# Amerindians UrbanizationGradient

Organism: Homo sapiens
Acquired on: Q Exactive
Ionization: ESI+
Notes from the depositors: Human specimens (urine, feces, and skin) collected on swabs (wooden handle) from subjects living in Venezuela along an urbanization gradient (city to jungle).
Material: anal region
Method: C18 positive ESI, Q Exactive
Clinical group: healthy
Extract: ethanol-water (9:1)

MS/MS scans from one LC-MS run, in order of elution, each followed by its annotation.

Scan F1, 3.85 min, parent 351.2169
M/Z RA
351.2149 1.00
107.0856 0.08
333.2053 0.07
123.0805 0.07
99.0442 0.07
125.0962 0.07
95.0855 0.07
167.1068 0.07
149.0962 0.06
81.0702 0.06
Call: Likely formula C20H30O5 ([M+H]+, ion C20H31O5+).
Peak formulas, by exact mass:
351.2149 C20H31O5+ (precursor)
333.2053 C20H29O4+ loss of H2O
167.1068 C10H15O2+ loss of C10H16O3
149.0962 C10H13O+
107.0856 C8H11+
99.0442 C5H7O2+
95.0855 C7H11+
81.0702 C6H9+

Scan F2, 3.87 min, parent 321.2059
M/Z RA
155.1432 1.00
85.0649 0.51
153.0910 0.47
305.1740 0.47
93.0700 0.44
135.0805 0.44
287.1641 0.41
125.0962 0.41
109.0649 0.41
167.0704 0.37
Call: Likely formula C19H28O4 ([M+H]+, ion C19H29O4+).
Peak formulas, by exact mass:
305.1740 C18H25O4+ loss of CH4
287.1641 C18H23O3+ loss of CH6O
167.0704 C9H11O3+ loss of C10H18O
155.1432 C10H19O+ loss of C9H10O3
153.0910 C9H13O2+ loss of C10H16O2
135.0805 C9H11O+ loss of C10H18O3
109.0649 C7H9O+
93.0700 C7H9+
85.0649 C5H9O+

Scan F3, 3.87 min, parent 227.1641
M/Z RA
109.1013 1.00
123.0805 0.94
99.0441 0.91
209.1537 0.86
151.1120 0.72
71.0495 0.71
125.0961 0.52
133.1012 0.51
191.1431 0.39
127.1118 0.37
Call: Likely formula C13H22O3 ([M+H]+, ion C13H23O3+).
Candidates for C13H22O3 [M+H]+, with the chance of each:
6,6-dimethyl-2,5,10-undecanetrione, CC(=O)CCCC(C)(C)C(=O)CCC(C)=O, p=18%
something else, p=82%
Peak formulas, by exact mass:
209.1537 C13H21O2+ loss of H2O
191.1431 C13H19O+ loss of 2 H2O
151.1120 C10H15O+ loss of C3H8O2
127.1118 C8H15O+ loss of C5H8O2
109.1013 C8H13+ loss of C5H10O3
99.0441 C5H7O2+ loss of C8H16O
71.0495 C4H7O+ loss of C9H16O2
